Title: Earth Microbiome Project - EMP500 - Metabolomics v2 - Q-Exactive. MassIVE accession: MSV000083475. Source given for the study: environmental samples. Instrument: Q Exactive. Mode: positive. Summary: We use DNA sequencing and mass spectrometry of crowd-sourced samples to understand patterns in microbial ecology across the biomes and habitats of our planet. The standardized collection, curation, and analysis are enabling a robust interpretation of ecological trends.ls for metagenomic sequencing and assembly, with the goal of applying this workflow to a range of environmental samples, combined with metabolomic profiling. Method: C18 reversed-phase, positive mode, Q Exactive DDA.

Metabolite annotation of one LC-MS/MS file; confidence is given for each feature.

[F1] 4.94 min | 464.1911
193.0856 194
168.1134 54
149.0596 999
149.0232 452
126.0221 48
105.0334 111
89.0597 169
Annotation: Likely formula C23H26O9 ([M+NH4]+, ion C23H30NO9+). Class: Benzene and substituted derivatives. Confidence 0.95.
Fragment ions: 89.0597: C4H9O2+; 105.0334: C7H5O+; 149.0232: C8H5O3+; 149.0596: C9H9O2+; 193.0856: C11H13O3+
Ranked candidates for C23H26O9 [M+NH4]+: O=C(OCCOCCOC(=O)c1ccccc1C(=O)OCCOCCO)c1ccccc1 (in silico), p=0.23; something else, p=0.77

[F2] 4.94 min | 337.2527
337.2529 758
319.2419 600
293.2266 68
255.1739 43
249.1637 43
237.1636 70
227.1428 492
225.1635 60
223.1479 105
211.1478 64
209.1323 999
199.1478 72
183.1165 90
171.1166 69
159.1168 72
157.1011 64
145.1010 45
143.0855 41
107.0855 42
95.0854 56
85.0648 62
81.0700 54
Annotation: Ion formula probably C24H33O+. Confidence 0.84.
Fragment ions: 81.0700: C6H9+; 85.0648: C5H9O+; 95.0854: C7H11+; 107.0855: C8H11+; 143.0855: C11H11+ (loss of C13H22O); 145.1010: C11H13+ (loss of C13H20O); 157.1011: C12H13+ (loss of C12H20O); 159.1168: C12H15+ (loss of C12H18O); 171.1166: C13H15+ (loss of C11H18O); 183.1165: C14H15+ (loss of C10H18O); 199.1478: C15H19+ (loss of C9H14O); 209.1323: C16H17+ (loss of C8H16O); 211.1478: C16H19+ (loss of C8H14O); 223.1479: C17H19+ (loss of C7H14O); 225.1635: C17H21+ (loss of C7H12O); 227.1428: C16H19O+ (loss of C8H14); 237.1636: C18H21+ (loss of C6H12O); 249.1637: C19H21+ (loss of C5H12O); 255.1739: C18H23O+ (loss of C6H10); 293.2266: C22H29+ (loss of C2H4O); 319.2419: C24H31+ (loss of H2O); 337.2529: precursor

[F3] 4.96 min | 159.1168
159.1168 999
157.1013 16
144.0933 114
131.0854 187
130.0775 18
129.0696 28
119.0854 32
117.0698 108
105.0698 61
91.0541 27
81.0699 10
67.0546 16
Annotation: The ion is C12H15+. Confidence 1.00.
Fragment ions: 67.0546: C5H7+ (loss of C7H8); 81.0699: C6H9+ (loss of C6H6); 91.0541: C7H7+ (loss of C5H8); 105.0698: C8H9+ (loss of C4H6); 117.0698: C9H9+ (loss of C3H6); 119.0854: C9H11+ (loss of C3H4); 129.0696: C10H9+ (loss of C2H6); 131.0854: C10H11+ (loss of C2H4); 144.0933: C11H12+•; 159.1168: precursor

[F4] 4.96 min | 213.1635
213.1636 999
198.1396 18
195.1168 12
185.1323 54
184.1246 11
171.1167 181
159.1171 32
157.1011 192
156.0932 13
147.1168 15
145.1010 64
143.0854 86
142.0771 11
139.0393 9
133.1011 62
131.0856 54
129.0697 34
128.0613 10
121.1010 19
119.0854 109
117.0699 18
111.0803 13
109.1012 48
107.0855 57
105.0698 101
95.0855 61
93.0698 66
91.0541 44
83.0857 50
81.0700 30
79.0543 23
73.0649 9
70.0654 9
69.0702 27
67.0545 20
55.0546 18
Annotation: The ion is C16H21+. Confidence 1.00.
Fragment ions: 55.0546: C4H7+ (loss of C12H14); 67.0545: C5H7+ (loss of C11H14); 69.0702: C5H9+ (loss of C11H12); 79.0543: C6H7+ (loss of C10H14); 81.0700: C6H9+ (loss of C10H12); 83.0857: C6H11+ (loss of C10H10); 91.0541: C7H7+ (loss of C9H14); 93.0698: C7H9+ (loss of C9H12); 95.0855: C7H11+ (loss of C9H10); 105.0698: C8H9+ (loss of C8H12); 107.0855: C8H11+ (loss of C8H10); 109.1012: C8H13+ (loss of C8H8); 117.0699: C9H9+ (loss of C7H12); 119.0854: C9H11+ (loss of C7H10); 121.1010: C9H13+ (loss of C7H8); 129.0697: C10H9+ (loss of C6H12); 131.0856: C10H11+ (loss of C6H10); 133.1011: C10H13+ (loss of C6H8); 143.0854: C11H11+ (loss of C5H10); 145.1010: C11H13+ (loss of C5H8); 147.1168: C11H15+ (loss of C5H6); 157.1011: C12H13+ (loss of C4H8); 159.1171: C12H15+ (loss of C4H6); 171.1167: C13H15+ (loss of C3H6); 185.1323: C14H17+ (loss of C2H4); 213.1636: precursor

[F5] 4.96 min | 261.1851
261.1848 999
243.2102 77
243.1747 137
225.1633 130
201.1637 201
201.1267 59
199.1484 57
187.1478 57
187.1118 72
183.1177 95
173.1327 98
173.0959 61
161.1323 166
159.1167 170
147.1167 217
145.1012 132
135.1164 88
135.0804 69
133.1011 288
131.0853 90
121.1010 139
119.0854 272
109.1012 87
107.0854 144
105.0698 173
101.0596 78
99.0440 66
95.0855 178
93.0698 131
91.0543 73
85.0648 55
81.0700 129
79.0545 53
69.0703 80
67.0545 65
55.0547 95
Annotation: The ion is C17H25O2+. Confidence 1.00.
Fragment ions: 55.0547: C4H7+; 67.0545: C5H7+ (loss of C12H18O2); 69.0703: C5H9+ (loss of C12H16O2); 79.0545: C6H7+ (loss of C11H18O2); 81.0700: C6H9+ (loss of C11H16O2); 85.0648: C5H9O+ (loss of C12H16O); 91.0543: C7H7+ (loss of C10H18O2); 93.0698: C7H9+ (loss of C10H16O2); 95.0855: C7H11+ (loss of C10H14O2); 99.0440: C5H7O2+ (loss of C12H18); 101.0596: C5H9O2+ (loss of C12H16); 105.0698: C8H9+ (loss of C9H16O2); 107.0854: C8H11+ (loss of C9H14O2); 109.1012: C8H13+ (loss of C9H12O2); 119.0854: C9H11+ (loss of C8H14O2); 121.1010: C9H13+ (loss of C8H12O2); 131.0853: C10H11+ (loss of C7H14O2); 133.1011: C10H13+ (loss of C7H12O2); 135.0804: C9H11O+ (loss of C8H14O); 135.1164: C10H15+ (loss of C7H10O2); 145.1012: C11H13+ (loss of C6H12O2); 147.1167: C11H15+ (loss of C6H10O2); 159.1167: C12H15+ (loss of C5H10O2); 161.1323: C12H17+ (loss of C5H8O2); 173.0959: C12H13O+ (loss of C5H12O); 173.1327: C13H17+ (loss of C4H8O2); 183.1177: C14H15+ (loss of C3H10O2); 187.1118: C13H15O+ (loss of C4H10O); 187.1478: C14H19+ (loss of C3H6O2); 199.1484: C15H19+ (loss of C2H6O2); 201.1267: C14H17O+ (loss of C3H8O); 201.1637: C15H21+ (loss of C2H4O2); 225.1633: C17H21+ (loss of 2 H2O); 243.1747: C17H23O+ (loss of H2O); 261.1848: precursor

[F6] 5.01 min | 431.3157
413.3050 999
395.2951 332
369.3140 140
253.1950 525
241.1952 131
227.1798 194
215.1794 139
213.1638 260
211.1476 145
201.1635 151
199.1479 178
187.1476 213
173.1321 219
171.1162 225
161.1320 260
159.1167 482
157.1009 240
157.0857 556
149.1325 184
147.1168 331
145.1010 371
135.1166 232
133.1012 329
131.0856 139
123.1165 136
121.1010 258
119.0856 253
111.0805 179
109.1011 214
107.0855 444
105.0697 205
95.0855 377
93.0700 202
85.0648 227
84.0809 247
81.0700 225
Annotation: Level 4: C27H43O4+.
Fragment ions: 81.0700: C6H9+; 85.0648: C5H9O+; 93.0700: C7H9+; 95.0855: C7H11+; 105.0697: C8H9+; 107.0855: C8H11+; 109.1011: C8H13+; 111.0805: C7H11O+; 119.0856: C9H11+; 121.1010: C9H13+; 123.1165: C9H15+; 131.0856: C10H11+; 133.1012: C10H13+; 135.1166: C10H15+; 145.1010: C11H13+; 147.1168: C11H15+; 149.1325: C11H17+; 157.0857: C8H13O3+; 157.1009: C12H13+; 159.1167: C12H15+; 161.1320: C12H17+; 171.1162: C13H15+; 173.1321: C13H17+; 187.1476: C14H19+; 199.1479: C15H19+; 201.1635: C15H21+; 211.1476: C16H19+; 213.1638: C16H21+; 215.1794: C16H23+; 227.1798: C17H23+; 241.1952: C18H25+ (loss of C9H18O4); 253.1950: C19H25+ (loss of C8H18O4); 369.3140: C26H41O+ (loss of CH2O3); 395.2951: C27H39O2+ (loss of 2 H2O); 413.3050: C27H41O3+ (loss of H2O)

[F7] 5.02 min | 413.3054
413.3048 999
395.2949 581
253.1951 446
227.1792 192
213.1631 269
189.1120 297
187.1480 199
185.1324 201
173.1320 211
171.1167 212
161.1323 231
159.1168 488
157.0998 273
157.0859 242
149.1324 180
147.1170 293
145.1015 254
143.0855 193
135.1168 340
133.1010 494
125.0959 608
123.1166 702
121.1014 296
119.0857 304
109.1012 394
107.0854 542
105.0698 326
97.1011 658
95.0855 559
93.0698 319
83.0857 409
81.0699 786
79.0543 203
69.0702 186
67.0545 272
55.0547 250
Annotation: The ion is C27H41O3+. Confidence 0.98.
Fragment ions: 55.0547: C4H7+; 67.0545: C5H7+; 69.0702: C5H9+; 79.0543: C6H7+; 81.0699: C6H9+; 83.0857: C6H11+; 93.0698: C7H9+; 95.0855: C7H11+; 97.1011: C7H13+; 105.0698: C8H9+; 107.0854: C8H11+; 109.1012: C8H13+; 119.0857: C9H11+; 121.1014: C9H13+; 123.1166: C9H15+; 125.0959: C8H13O+; 133.1010: C10H13+; 135.1168: C10H15+; 143.0855: C11H11+; 145.1015: C11H13+; 147.1170: C11H15+; 149.1324: C11H17+; 157.0859: C8H13O3+; 159.1168: C12H15+; 161.1323: C12H17+; 171.1167: C13H15+; 173.1320: C13H17+; 185.1324: C14H17+; 187.1480: C14H19+; 213.1631: C16H21+; 227.1792: C17H23+ (loss of C10H18O3); 253.1951: C19H25+ (loss of C8H16O3); 395.2949: C27H39O2+ (loss of H2O); 413.3048: precursor

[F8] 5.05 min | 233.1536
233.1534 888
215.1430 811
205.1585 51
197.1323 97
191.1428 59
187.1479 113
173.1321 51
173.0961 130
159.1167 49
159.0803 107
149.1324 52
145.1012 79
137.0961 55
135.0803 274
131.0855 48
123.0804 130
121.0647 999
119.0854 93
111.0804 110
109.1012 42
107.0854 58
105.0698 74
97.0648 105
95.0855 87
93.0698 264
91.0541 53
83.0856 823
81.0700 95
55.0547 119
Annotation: The ion is C15H21O2+. Confidence 1.00.
Fragment ions: 55.0547: C4H7+ (loss of C11H14O2); 81.0700: C6H9+ (loss of C9H12O2); 83.0856: C6H11+ (loss of C9H10O2); 91.0541: C7H7+ (loss of C8H14O2); 93.0698: C7H9+ (loss of C8H12O2); 95.0855: C7H11+ (loss of C8H10O2); 97.0648: C6H9O+ (loss of C9H12O); 105.0698: C8H9+ (loss of C7H12O2); 107.0854: C8H11+ (loss of C7H10O2); 109.1012: C8H13+ (loss of C7H8O2); 111.0804: C7H11O+ (loss of C8H10O); 119.0854: C9H11+ (loss of C6H10O2); 121.0647: C8H9O+ (loss of C7H12O); 123.0804: C8H11O+ (loss of C7H10O); 131.0855: C10H11+ (loss of C5H10O2); 135.0803: C9H11O+ (loss of C6H10O); 137.0961: C9H13O+ (loss of C6H8O); 145.1012: C11H13+ (loss of C4H8O2); 149.1324: C11H17+ (loss of C4H4O2); 159.0803: C11H11O+ (loss of C4H10O); 159.1167: C12H15+ (loss of C3H6O2); 173.0961: C12H13O+ (loss of C3H8O); 173.1321: C13H17+ (loss of C2H4O2); 187.1479: C14H19+ (loss of CH2O2); 191.1428: C13H19O+ (loss of C2H2O); 197.1323: C15H17+ (loss of 2 H2O); 205.1585: C14H21O+ (loss of CO); 215.1430: C15H19O+ (loss of H2O); 233.1534: precursor

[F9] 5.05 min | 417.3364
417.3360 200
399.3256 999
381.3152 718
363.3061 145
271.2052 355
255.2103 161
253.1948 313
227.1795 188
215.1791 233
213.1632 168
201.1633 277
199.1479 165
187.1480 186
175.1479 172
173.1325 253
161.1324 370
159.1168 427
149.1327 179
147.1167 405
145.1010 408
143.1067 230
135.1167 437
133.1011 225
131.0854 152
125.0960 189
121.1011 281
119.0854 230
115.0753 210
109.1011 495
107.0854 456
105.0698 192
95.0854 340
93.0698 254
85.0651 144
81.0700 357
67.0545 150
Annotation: The ion is C27H45O3+. Class: Steroids and steroid derivatives. Confidence 1.00.
Fragment ions: 67.0545: C5H7+; 81.0700: C6H9+; 85.0651: C5H9O+; 93.0698: C7H9+; 95.0854: C7H11+; 105.0698: C8H9+; 107.0854: C8H11+; 109.1011: C8H13+; 115.0753: C6H11O2+; 119.0854: C9H11+; 121.1011: C9H13+; 125.0960: C8H13O+; 131.0854: C10H11+; 133.1011: C10H13+; 135.1167: C10H15+; 143.1067: C8H15O2+; 145.1010: C11H13+; 147.1167: C11H15+; 149.1327: C11H17+; 159.1168: C12H15+; 161.1324: C12H17+; 173.1325: C13H17+; 175.1479: C13H19+; 187.1480: C14H19+; 199.1479: C15H19+; 201.1633: C15H21+; 213.1632: C16H21+; 215.1791: C16H23+; 227.1795: C17H23+ (loss of C10H22O3); 255.2103: C19H27+ (loss of C8H18O3); 271.2052: C19H27O+ (loss of C8H18O2); 381.3152: C27H41O+ (loss of 2 H2O); 399.3256: C27H43O2+ (loss of H2O); 417.3360: precursor

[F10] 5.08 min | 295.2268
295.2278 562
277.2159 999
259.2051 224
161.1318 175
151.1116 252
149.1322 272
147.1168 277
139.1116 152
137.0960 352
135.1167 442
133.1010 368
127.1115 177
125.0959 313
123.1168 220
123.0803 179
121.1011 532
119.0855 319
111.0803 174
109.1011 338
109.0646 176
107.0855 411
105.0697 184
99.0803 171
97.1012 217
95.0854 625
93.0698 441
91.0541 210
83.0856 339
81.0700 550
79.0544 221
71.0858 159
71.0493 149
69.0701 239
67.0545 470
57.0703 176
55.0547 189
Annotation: The ion is C18H31O3+. Confidence 1.00.
Fragment ions: 55.0547: C4H7+; 57.0703: C4H9+; 67.0545: C5H7+; 69.0701: C5H9+; 71.0493: C4H7O+; 71.0858: C5H11+; 79.0544: C6H7+; 81.0700: C6H9+; 83.0856: C6H11+; 91.0541: C7H7+; 93.0698: C7H9+; 95.0854: C7H11+; 97.1012: C7H13+ (loss of C11H18O3); 99.0803: C6H11O+ (loss of C12H20O2); 105.0697: C8H9+ (loss of C10H22O3); 107.0855: C8H11+ (loss of C10H20O3); 109.0646: C7H9O+ (loss of C11H22O2); 109.1011: C8H13+ (loss of C10H18O3); 111.0803: C7H11O+ (loss of C11H20O2); 119.0855: C9H11+ (loss of C9H20O3); 121.1011: C9H13+ (loss of C9H18O3); 123.0803: C8H11O+ (loss of C10H20O2); 123.1168: C9H15+ (loss of C9H16O3); 125.0959: C8H13O+ (loss of C10H18O2); 127.1115: C8H15O+ (loss of C10H16O2); 133.1010: C10H13+ (loss of C8H18O3); 135.1167: C10H15+ (loss of C8H16O3); 137.0960: C9H13O+ (loss of C9H18O2); 139.1116: C9H15O+ (loss of C9H16O2); 147.1168: C11H15+ (loss of C7H16O3); 149.1322: C11H17+ (loss of C7H14O3); 151.1116: C10H15O+ (loss of C8H16O2); 161.1318: C12H17+ (loss of C6H14O3); 259.2051: C18H27O+ (loss of 2 H2O); 277.2159: C18H29O2+ (loss of H2O); 295.2278: precursor

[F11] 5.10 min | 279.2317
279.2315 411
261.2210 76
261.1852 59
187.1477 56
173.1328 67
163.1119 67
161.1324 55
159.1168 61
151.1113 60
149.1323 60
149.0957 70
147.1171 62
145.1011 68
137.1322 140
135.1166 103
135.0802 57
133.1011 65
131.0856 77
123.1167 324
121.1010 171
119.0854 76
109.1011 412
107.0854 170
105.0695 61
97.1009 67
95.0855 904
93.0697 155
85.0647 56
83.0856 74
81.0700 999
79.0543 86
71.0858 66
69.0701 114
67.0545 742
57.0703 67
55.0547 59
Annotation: The ion is C18H31O2+. Class: Fatty Acyls. Confidence 1.00.
Fragment ions: 55.0547: C4H7+; 57.0703: C4H9+; 67.0545: C5H7+; 69.0701: C5H9+; 71.0858: C5H11+; 79.0543: C6H7+; 81.0700: C6H9+ (loss of C12H22O2); 83.0856: C6H11+ (loss of C12H20O2); 85.0647: C5H9O+ (loss of C13H22O); 93.0697: C7H9+ (loss of C11H22O2); 95.0855: C7H11+ (loss of C11H20O2); 97.1009: C7H13+ (loss of C11H18O2); 105.0695: C8H9+ (loss of C10H22O2); 107.0854: C8H11+ (loss of C10H20O2); 109.1011: C8H13+ (loss of C10H18O2); 119.0854: C9H11+ (loss of C9H20O2); 121.1010: C9H13+ (loss of C9H18O2); 123.1167: C9H15+ (loss of C9H16O2); 131.0856: C10H11+ (loss of C8H20O2); 133.1011: C10H13+ (loss of C8H18O2); 135.0802: C9H11O+ (loss of C9H20O); 135.1166: C10H15+ (loss of C8H16O2); 137.1322: C10H17+ (loss of C8H14O2); 145.1011: C11H13+ (loss of C7H18O2); 147.1171: C11H15+ (loss of C7H16O2); 149.0957: C10H13O+ (loss of C8H18O); 149.1323: C11H17+ (loss of C7H14O2); 151.1113: C10H15O+ (loss of C8H16O); 161.1324: C12H17+ (loss of C6H14O2); 163.1119: C11H15O+ (loss of C7H16O); 261.2210: C18H29O+ (loss of H2O); 279.2315: precursor

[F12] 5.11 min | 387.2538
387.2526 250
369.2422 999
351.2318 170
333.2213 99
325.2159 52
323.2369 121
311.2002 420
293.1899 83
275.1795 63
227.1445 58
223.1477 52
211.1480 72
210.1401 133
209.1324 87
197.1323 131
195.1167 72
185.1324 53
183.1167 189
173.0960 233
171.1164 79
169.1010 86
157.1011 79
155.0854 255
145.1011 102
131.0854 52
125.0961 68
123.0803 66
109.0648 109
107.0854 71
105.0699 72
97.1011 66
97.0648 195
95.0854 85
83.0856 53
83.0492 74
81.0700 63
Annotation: The ion is C24H35O4+. Class: Steroids and steroid derivatives. Confidence 1.00.
Fragment ions: 81.0700: C6H9+; 83.0492: C5H7O+; 83.0856: C6H11+; 95.0854: C7H11+; 97.0648: C6H9O+; 97.1011: C7H13+; 105.0699: C8H9+; 107.0854: C8H11+; 109.0648: C7H9O+; 123.0803: C8H11O+; 125.0961: C8H13O+; 131.0854: C10H11+; 145.1011: C11H13+; 155.0854: C12H11+; 157.1011: C12H13+; 169.1010: C13H13+; 171.1164: C13H15+; 173.0960: C12H13O+; 183.1167: C14H15+; 185.1324: C14H17+; 195.1167: C15H15+ (loss of C9H20O4); 197.1323: C15H17+ (loss of C9H18O4); 209.1324: C16H17+ (loss of C8H18O4); 210.1401: C16H18+•; 211.1480: C16H19+ (loss of C8H16O4); 223.1477: C17H19+ (loss of C7H16O4); 275.1795: C21H23+ (loss of C3H12O4); 293.1899: C21H25O+ (loss of C3H10O3); 311.2002: C21H27O2+ (loss of C3H8O2); 323.2369: C23H31O+ (loss of CH2O2 + H2O); 325.2159: C22H29O2+ (loss of C2H6O2); 333.2213: C24H29O+ (loss of 3 H2O); 351.2318: C24H31O2+ (loss of 2 H2O); 369.2422: C24H33O3+ (loss of H2O); 387.2526: precursor
Ranked candidates: 12alpha-hydroxy-3-oxochola-4,6-dien-24-oate, CC(CCC(=O)O)C1CCC2C3C=CC4=CC(=O)CCC4(C)C3CC(O)C12C as [M+H]+, p=0.30; 7alpha,12alpha-dihydroxy-3-oxochol-4-en-24-oate, CC(CCC(=O)O)C1CCC2C3C(O)CC4=CC(=O)CCC4(C)C3CC(O)C12C as [M+H-H2O]+, p=0.05; something else, p=0.65

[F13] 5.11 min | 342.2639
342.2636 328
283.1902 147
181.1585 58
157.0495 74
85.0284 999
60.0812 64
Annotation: Lipid: CAR 12:1 (C19H35NO4, [M+H]+). The chain is known only by its carbons and double bonds.
Fragment ions: 60.0812: C3H10N+; 85.0284: C4H5O2+; 157.0495: C7H9O4+ (loss of C12H27N); 181.1585: C12H21O+ (loss of C7H15NO3); 283.1902: C16H27O4+ (loss of C3H9N); 342.2636: precursor

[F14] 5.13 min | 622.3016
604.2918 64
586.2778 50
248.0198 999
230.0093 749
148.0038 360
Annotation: No annotation.

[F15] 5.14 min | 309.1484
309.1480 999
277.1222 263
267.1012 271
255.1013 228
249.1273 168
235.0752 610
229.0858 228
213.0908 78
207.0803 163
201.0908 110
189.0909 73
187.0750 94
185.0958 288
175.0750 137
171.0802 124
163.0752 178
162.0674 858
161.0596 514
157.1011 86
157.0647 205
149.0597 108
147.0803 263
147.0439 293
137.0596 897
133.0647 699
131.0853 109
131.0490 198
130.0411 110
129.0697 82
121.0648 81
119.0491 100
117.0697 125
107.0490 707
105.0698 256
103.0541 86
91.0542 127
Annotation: The ion is C20H21O3+. Confidence 0.98.
Fragment ions: 91.0542: C7H7+; 103.0541: C8H7+; 105.0698: C8H9+; 107.0490: C7H7O+; 117.0697: C9H9+ (loss of C11H12O3); 119.0491: C8H7O+ (loss of C12H14O2); 121.0648: C8H9O+ (loss of C12H12O2); 129.0697: C10H9+ (loss of C10H12O3); 130.0411: C9H6O+•; 131.0490: C9H7O+ (loss of C11H14O2); 131.0853: C10H11+ (loss of C10H10O3); 133.0647: C9H9O+ (loss of C11H12O2); 137.0596: C8H9O2+ (loss of C12H12O); 147.0439: C9H7O2+ (loss of C11H14O); 147.0803: C10H11O+ (loss of C10H10O2); 149.0597: C9H9O2+ (loss of C11H12O); 157.0647: C11H9O+ (loss of C9H12O2); 157.1011: C12H13+ (loss of C8H8O3); 161.0596: C10H9O2+ (loss of C10H12O); 162.0674: C10H10O2+•; 163.0752: C10H11O2+ (loss of C10H10O); 171.0802: C12H11O+ (loss of C8H10O2); 175.0750: C11H11O2+ (loss of C9H10O); 185.0958: C13H13O+ (loss of C7H8O2); 187.0750: C12H11O2+ (loss of C8H10O); 189.0909: C12H13O2+ (loss of C8H8O); 201.0908: C13H13O2+ (loss of C7H8O); 207.0803: C15H11O+ (loss of C5H10O2); 213.0908: C14H13O2+ (loss of C6H8O); 229.0858: C14H13O3+ (loss of C6H8); 235.0752: C16H11O2+ (loss of C4H10O); 249.1273: C18H17O+ (loss of C2H4O2); 255.1013: C16H15O3+ (loss of C4H6); 267.1012: C17H15O3+ (loss of C3H6); 277.1222: C19H17O2+ (loss of CH4O); 309.1480: precursor

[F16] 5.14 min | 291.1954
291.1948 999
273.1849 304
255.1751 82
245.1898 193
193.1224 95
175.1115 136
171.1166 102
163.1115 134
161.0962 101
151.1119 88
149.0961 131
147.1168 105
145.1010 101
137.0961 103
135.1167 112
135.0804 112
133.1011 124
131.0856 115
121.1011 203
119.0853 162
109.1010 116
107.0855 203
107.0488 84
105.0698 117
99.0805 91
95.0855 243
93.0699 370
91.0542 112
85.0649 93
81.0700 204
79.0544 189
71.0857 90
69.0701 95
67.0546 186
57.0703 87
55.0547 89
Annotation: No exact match. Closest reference: FA 18:2;O3 ([M+H-2H2O]+ 293.2111), shifted by -2.0157 (-H2). Ion formula C18H27O3+. The formula is firmer than the structure.
Fragment ions: 55.0547: C4H7+; 67.0546: C5H7+; 69.0701: C5H9+; 79.0544: C6H7+; 81.0700: C6H9+; 91.0542: C7H7+; 93.0699: C7H9+ (loss of C11H18O3); 95.0855: C7H11+ (loss of C11H16O3); 105.0698: C8H9+ (loss of C10H18O3); 107.0488: C7H7O+ (loss of C11H20O2); 107.0855: C8H11+ (loss of C10H16O3); 109.1010: C8H13+ (loss of C10H14O3); 119.0853: C9H11+ (loss of C9H16O3); 121.1011: C9H13+ (loss of C9H14O3); 131.0856: C10H11+ (loss of C8H16O3); 133.1011: C10H13+ (loss of C8H14O3); 135.0804: C9H11O+ (loss of C9H16O2); 135.1167: C10H15+ (loss of C8H12O3); 137.0961: C9H13O+ (loss of C9H14O2); 145.1010: C11H13+ (loss of C7H14O3); 147.1168: C11H15+ (loss of C7H12O3); 149.0961: C10H13O+ (loss of C8H14O2); 151.1119: C10H15O+ (loss of C8H12O2); 161.0962: C11H13O+ (loss of C7H14O2); 163.1115: C11H15O+ (loss of C7H12O2); 171.1166: C13H15+ (loss of C5H12O3); 245.1898: C17H25O+ (loss of CH2O2); 255.1751: C18H23O+ (loss of 2 H2O); 273.1849: C18H25O2+ (loss of H2O); 291.1948: precursor

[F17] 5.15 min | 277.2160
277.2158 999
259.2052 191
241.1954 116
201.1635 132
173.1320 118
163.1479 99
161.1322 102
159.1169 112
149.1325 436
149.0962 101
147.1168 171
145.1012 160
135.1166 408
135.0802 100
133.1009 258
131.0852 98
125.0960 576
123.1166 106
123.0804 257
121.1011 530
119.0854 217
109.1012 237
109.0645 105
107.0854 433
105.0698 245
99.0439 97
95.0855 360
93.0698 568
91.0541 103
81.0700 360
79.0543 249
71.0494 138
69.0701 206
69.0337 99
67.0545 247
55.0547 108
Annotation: The ion is C18H29O2+. Confidence 1.00.
Fragment ions: 55.0547: C4H7+; 67.0545: C5H7+; 69.0337: C4H5O+; 69.0701: C5H9+; 71.0494: C4H7O+; 79.0543: C6H7+ (loss of C12H22O2); 81.0700: C6H9+ (loss of C12H20O2); 91.0541: C7H7+ (loss of C11H22O2); 93.0698: C7H9+ (loss of C11H20O2); 95.0855: C7H11+ (loss of C11H18O2); 99.0439: C5H7O2+ (loss of C13H22); 105.0698: C8H9+ (loss of C10H20O2); 107.0854: C8H11+ (loss of C10H18O2); 109.0645: C7H9O+ (loss of C11H20O); 109.1012: C8H13+ (loss of C10H16O2); 119.0854: C9H11+ (loss of C9H18O2); 121.1011: C9H13+ (loss of C9H16O2); 123.0804: C8H11O+ (loss of C10H18O); 123.1166: C9H15+ (loss of C9H14O2); 125.0960: C8H13O+ (loss of C10H16O); 131.0852: C10H11+ (loss of C8H18O2); 133.1009: C10H13+ (loss of C8H16O2); 135.0802: C9H11O+ (loss of C9H18O); 135.1166: C10H15+ (loss of C8H14O2); 145.1012: C11H13+ (loss of C7H16O2); 147.1168: C11H15+ (loss of C7H14O2); 149.0962: C10H13O+ (loss of C8H16O); 149.1325: C11H17+ (loss of C7H12O2); 159.1169: C12H15+ (loss of C6H14O2); 161.1322: C12H17+ (loss of C6H12O2); 163.1479: C12H19+ (loss of C6H10O2); 173.1320: C13H17+ (loss of C5H12O2); 201.1635: C15H21+ (loss of C3H8O2); 241.1954: C18H25+ (loss of 2 H2O); 259.2052: C18H27O+ (loss of H2O); 277.2158: precursor

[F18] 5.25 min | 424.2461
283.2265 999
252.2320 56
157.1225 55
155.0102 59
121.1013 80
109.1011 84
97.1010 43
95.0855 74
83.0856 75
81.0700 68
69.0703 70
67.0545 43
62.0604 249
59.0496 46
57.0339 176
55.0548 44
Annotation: Lipid: LPE 14:1 (C19H38NO7P, [M+H]+).
Fragment ions: 55.0548: C4H7+; 57.0339: C3H5O+; 59.0496: C3H7O+; 62.0604: C2H8NO+; 67.0545: C5H7+; 69.0703: C5H9+; 81.0700: C6H9+; 83.0856: C6H11+; 95.0855: C7H11+; 97.1010: C7H13+; 109.1011: C8H13+; 121.1013: C9H13+; 155.0102: C3H8O5P+; 157.1225: C9H17O2+; 252.2320: C16H30NO+ (loss of C3H9O6P); 283.2265: C17H31O3+ (loss of C2H8NO4P)
